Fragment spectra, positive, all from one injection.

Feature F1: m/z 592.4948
[121.104 2 | 149.134 2 | 161.131 2 | 235.174 2 | 265.222 3 | 277.218 5 [C18H29O2+] | 279.231 9 [C18H31O2+] | 291.228 3 | 311.214 2 | 312.223 4 | 327.304 3 | 339.255 4 | 340.255 6 | 369.321 3 | 371.324 2 | 383.291 2 | 389.340 12 [C26H45O2+] | 391.349 2 | 403.355 9 | 409.302 2 | 409.321 2 | 425.337 4 | 431.353 2 | 443.366 3 | 445.328 3 | 449.369 2 | 461.364 19 [C29H49O4+] | 521.433 10 [C36H57O2+] | 532.352 5 | 539.443 15 [C36H59O3+] | 543.345 2 | 557.455 92 [C36H61O4+] | 574.450 3 | 575.302 3 | 575.466 100 [C36H63O5+] | 590.553 2]
Call: C36H66NO5+; most likely C36H62O5 as [M+NH4]+. No structure assigned. Estimated probability 0.91. RT = 2.4 min

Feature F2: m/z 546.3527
[86.098 2 | 104.108 11 | 146.983 5 [C2H5NaO4P+] | 341.305 10 [C21H41O3+] | 443.252 3 [C21H41NaO6P+] | 487.279 83 [C23H45NaO7P+] | 544.611 1 | 546.351 100 [C26H54NNaO7P+ (precursor)]]
Call: LPC 18:0, C26H54NO7P, [M+Na]+ (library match). Belongs to lysophosphatidylcholine. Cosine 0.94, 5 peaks. RT = 2.5 min

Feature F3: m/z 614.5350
[97.101 2 | 111.117 2 | 125.133 2 | 133.098 2 | 139.112 2 | 149.132 2 | 155.106 2 | 157.122 2 | 161.132 2 | 165.126 2 | 175.150 2 | 179.143 2 | 183.137 2 | 189.165 2 | 197.154 2 | 219.175 2 | 221.225 2 | 225.188 2 | 245.226 12 [C18H29+] | 253.254 2 | 263.237 24 [C18H31O+] | 281.247 100 [C18H33O2+] | 299.258 27 [C18H35O3+] | 317.270 65 [C18H37O4+] | 377.376 2 | 419.355 2 | 429.233 4 | 437.403 2 | 543.468 2 | 554.255 4 | 555.170 2 | 561.489 15 [C36H65O4+] | 579.495 39 [C36H67O5+] | 597.422 1 | 597.509 34 [C36H69O6+] | 614.537 30 [C36H72NO6+ (precursor)]]
Call: C36H72NO6+; most likely C36H68O6 as [M+NH4]+. No structure assigned. Estimated probability 0.90. RT = 2.8 min

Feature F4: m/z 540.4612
[121.101 4 | 131.087 4 | 135.116 3 | 137.136 3 | 151.142 3 | 159.081 8 [C11H11O+] | 160.082 4 | 175.015 3 | 175.150 3 | 185.079 4 | 186.080 3 | 195.139 4 | 203.172 3 | 215.179 4 [C16H23+] | 225.177 3 | 233.194 4 | 237.186 13 [C15H25O2+] | 251.200 33 [C16H27O2+] | 255.239 3 | 287.231 3 | 333.321 4 | 369.317 6 | 387.325 10 | 389.344 7 | 445.395 3 | 451.395 3 | 459.417 16 [C31H55O2+] | 469.402 34 [C32H53O2+] | 484.198 9 | 487.415 36 [C32H55O3+] | 504.274 3 | 505.425 100 [C32H57O4+] | 522.378 8 | 523.252 3 | 523.433 63 [C32H59O5+] | 540.458 40 [C32H62NO5+ (precursor)]]
Call: Formula only (level 4): C32H58O5, [M+NH4]+. RT = 2.9 min

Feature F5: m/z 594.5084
[155.107 1 | 184.073 3 | 265.214 3 | 277.214 1 | 279.234 3 | 283.249 1 | 293.249 3 | 297.245 1 | 307.265 2 | 319.264 1 | 321.277 2 | 364.178 2 | 373.343 1 | 391.359 6 [C26H47O2+] | 405.373 12 [C27H49O2+] | 417.331 2 | 417.371 1 | 420.239 3 | 433.320 1 | 435.349 4 [C27H47O4+] | 441.367 1 | 445.364 1 | 447.345 2 | 447.382 1 | 449.361 2 | 461.378 2 | 463.380 3 | 477.394 5 [C30H53O4+] | 487.055 1 | 489.395 1 | 505.431 1 | 513.460 3 | 523.450 9 [C36H59O2+] | 541.458 14 [C36H61O3+] | 559.473 100 [C36H63O4+] | 577.483 72 [C36H65O5+]]
Call: C36H68NO5+; most likely C36H64O5 as [M+NH4]+. No structure assigned. Estimated probability 0.87. RT = 3.1 min

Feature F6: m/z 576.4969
[81.073 1 | 95.086 1 | 123.117 1 | 137.133 1 | 159.116 1 | 173.134 1 | 209.150 2 | 243.210 2 | 261.221 1 | 277.217 2 | 279.231 22 [C18H31O2+] | 293.245 1 | 303.224 1 | 305.247 5 [C20H33O2+] | 403.363 2 | 413.373 1 | 415.364 1 | 417.376 2 | 447.345 3 | 449.360 2 | 461.362 1 | 462.375 1 | 463.332 1 | 475.371 2 | 489.393 1 | 516.196 1 | 523.445 6 | 531.275 1 | 541.459 15 [C36H61O3+] | 558.455 2 | 559.368 1 | 559.471 100 [C36H63O4+] | 576.495 77 [C36H66NO4+ (precursor)]]
Call: C36H66NO4+; most likely C36H62O4 as [M+NH4]+. No structure assigned. Estimated probability 0.97. RT = 3.7 min

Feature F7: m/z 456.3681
[57.073 2 | 69.072 2 | 71.088 2 | 83.087 2 | 95.086 2 | 97.102 2 | 111.118 3 | 119.085 2 | 125.134 2 | 127.076 5 [C7H11O2+] | 135.118 2 | 149.133 2 | 151.076 3 | 161.130 2 | 163.148 2 | 175.148 2 | 177.165 2 | 189.163 2 | 263.236 2 | 281.247 3 | 289.290 2 | 315.304 18 [C23H39+] | 317.320 5 [C23H41+] | 333.316 42 [C23H41O+] | 335.332 5 [C23H43O+] | 343.299 4 | 351.325 48 [C23H43O2+] | 361.310 18 [C24H41O2+] | 377.339 5 | 379.321 8 [C24H43O3+] | 383.275 2 | 395.353 9 [C25H47O3+] | 415.277 3 | 421.331 9 [C26H45O4+] | 439.343 100 [C26H47O5+] | 456.367 58 [C26H50NO5+ (precursor)]]
Call: C26H50NO5+; most likely C26H46O5 as [M+NH4]+. No structure assigned. Estimated probability 0.99. RT = 4.0 min.
Possible structures for C26H46O5 [M+NH4]+ (probability): CCCCCCCCCCCCCCCCCC=C1CC(CO)(COC(C)=O)OC1=O (46%); not listed (54%)

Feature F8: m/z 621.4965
[184.073 40 [C5H15NO4P+] | 185.080 1 | 231.126 1 | 341.205 1 | 342.166 1 | 343.161 1 | 413.272 1 | 526.211 2 | 538.257 2 | 556.269 3 | 561.281 1 | 585.465 1 | 586.331 1 | 604.417 1 | 621.494 100 [C33H70N2O6P+ (precursor)]]
Call: SM 28:0;O2, C33H69N2O6P, [M+H]+; sphingomyelin by its class-specific fragments. Sum composition; the individual chains are not resolved. RT = 4.0 min

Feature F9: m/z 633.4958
[59.064 1 | 88.115 1 | 124.999 1 | 184.073 45 [C5H15NO4P+] | 243.122 1 | 456.328 1 | 465.078 1 | 498.128 1 | 498.147 2 | 502.343 1 | 514.149 1 | 555.155 1 | 557.156 1 | 557.171 4 | 560.147 2 | 571.182 8 | 571.398 1 | 573.344 1 | 573.415 13 | 597.406 2 | 597.437 6 | 601.485 5 | 615.147 1 | 615.480 2 | 615.520 1 | 616.177 32 | 616.387 1 | 633.496 100 [C34H70N2O6P+ (precursor)]]
Call: Lipid: SM 29:1;O2 (C34H69N2O6P, [M+H]+). RT = 4.0 min

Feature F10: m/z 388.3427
[55.056 1 | 57.072 3 | 71.088 3 | 83.051 3 | 101.061 10 [C5H9O2+] | 111.044 17 [C6H7O2+] | 129.055 54 [C6H9O3+] | 147.065 16 [C6H11O4+] | 241.180 15 | 259.191 20 [C14H27O4+] | 339.291 2 | 371.229 4 | 371.314 100 [C22H43O4+] | 388.342 15 [C22H46NO4+ (precursor)]]
Call: Composition C22H46NO4+; not identified further. Class: Fatty Acyls. Estimated probability 1.00. RT = 4.2 min

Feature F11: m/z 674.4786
[88.112 1 | 184.073 25 [C5H15NO4P+] | 537.464 1 | 555.168 1 | 614.180 19 | 614.411 1 | 616.176 5 | 657.499 1 | 674.474 100 [C36H69NO8P+ (precursor)]]
Call: Lipid: PC 28:2 (C36H68NO8P, [M+H]+). RT = 4.2 min

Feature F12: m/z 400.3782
[57.073 1 | 74.099 1 | 81.069 1 | 85.100 1 | 88.076 1 [C4H10NO+] | 88.113 28 [C5H14N+] | 89.117 2 | 98.097 2 [C6H12N+] | 102.097 1 | 116.107 6 [C6H14NO+] | 121.066 1 | 134.118 2 [C6H16NO2+] | 135.116 1 | 151.143 1 | 165.096 1 | 179.171 1 | 199.077 2 | 200.078 1 | 233.120 1 | 271.154 2 | 299.167 2 | 300.167 2 | 311.294 1 [C20H39O2+] | 312.331 1 | 313.179 1 | 325.308 9 | 333.318 1 | 341.275 1 | 351.325 2 [C23H43O2+] | 365.273 1 | 365.379 1 | 382.321 1 | 383.218 1 | 383.280 4 | 383.353 5 [C24H47O3+] | 400.378 100 [C24H50NO3+ (precursor)]]
Call: C24H50NO3+; most likely C24H49NO3 as [M+H]+. No structure assigned. Class: Fatty Acyls. Estimated probability 0.94. RT = 4.4 min.
Possible structures for C24H49NO3 [M+H]+ (probability): N,N-bis(3-hydroxypropyl)octadecanamide, CCCCCCCCCCCCCCCCCC(=O)N(CCCO)CCCO (10%); N,N-bis(2-hydroxypropyl)octadecanamide, CCCCCCCCCCCCCCCCCC(=O)N(CC(C)O)CC(C)O (4%); not listed (86%)

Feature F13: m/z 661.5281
[124.997 2 [C4HN2O3+] | 166.058 1 | 184.073 38 [C5H15NO4P+] | 319.197 1 | 601.447 12 | 602.454 1 | 643.505 2 | 661.526 100 [C36H74N2O6P+ (precursor)]]
Call: C36H74N2O6P+; most likely C36H73N2O6P as [M+H]+. No structure assigned. Class: Sphingolipids. Estimated probability 0.99. RT = 4.9 min

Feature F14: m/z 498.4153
[67.052 1 | 88.116 2 | 127.111 1 | 137.132 1 | 145.122 3 | 161.137 1 | 201.149 32 [C11H21O3+] | 245.226 1 | 263.232 5 | 337.272 40 [C21H37O3+] | 344.929 3 | 372.974 11 | 385.007 2 | 449.393 1 | 457.302 1 | 457.321 1 | 463.378 100 [C29H51O4+] | 463.433 1 | 481.374 1 | 481.388 7 [C29H53O5+] | 481.448 2 | 498.416 32 [C29H56NO5+ (precursor)]]
Call: diacylglycerol; DG 8:0_18:2; C29H52O5; [M+NH4]+. RT = 5.0 min

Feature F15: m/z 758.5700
[184.073 13 [C5H15NO4P+] | 515.460 4 [C31H64O3P+] | 573.483 1 | 617.520 3 | 638.452 2 | 639.454 11 | 697.525 6 | 698.526 74 [C40H75O7P+•] | 699.468 1 | 700.531 1 | 758.564 100 [C42H81NO8P+ (precursor)]]
Call: [M+H]+ of PC 34:2, C42H80NO8P. Estimated probability 0.96. RT = 5.2 min

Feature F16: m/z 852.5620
[184.073 3 | 445.360 1 | 462.392 3 | 575.503 100 [C37H67O4+] | 638.436 4 [C32H65NO9P+] | 697.513 4 | 697.548 1 | 765.439 1 | 792.482 2 | 796.451 2 | 821.484 2 | 834.562 5 | 834.591 10 | 835.461 3 | 835.532 14 [C43H80O13P+]]
Call: [M+NH4]+ of PI 34:2, C43H79O13P (rule-based lipid annotation). Sum composition; the individual chains are not resolved. RT = 5.3 min

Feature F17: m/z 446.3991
[164.106 3 | 165.091 34 [C10H13O2+] | 175.112 2 | 202.123 1 | 203.129 1 | 205.122 1 | 279.266 1 | 405.319 1 | 411.352 1 | 413.369 1 | 428.388 100 [C29H50NO+] | 429.375 15 [C29H49O2+] | 446.397 46 [C29H52NO2+ (precursor)]]
Call: Best ion formula, uncertain: C29H52NO2+. This ion alone may not settle the call. Estimated probability 0.89. RT = 5.3 min

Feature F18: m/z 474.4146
[57.074 2 | 67.058 1 | 85.101 1 | 95.085 2 | 109.102 1 | 123.120 1 | 155.143 2 | 183.175 5 [C12H23O+] | 201.184 3 | 211.203 2 | 229.181 19 [C13H25O3+] | 257.212 79 [C15H29O3+] | 285.242 27 [C17H33O3+] | 414.273 1 | 439.380 100 [C27H51O4+] | 457.389 9 [C27H53O5+] | 474.417 25 [C27H56NO5+ (precursor)]]
Call: [M+NH4]+ of DG 24:0, C27H52O5 (rule-based lipid annotation). RT = 5.3 min

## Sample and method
Species: Homo sapiens
Material: postmortem serum
Clinical group: control (non-SIDS death)
Method: positive mode
Dataset: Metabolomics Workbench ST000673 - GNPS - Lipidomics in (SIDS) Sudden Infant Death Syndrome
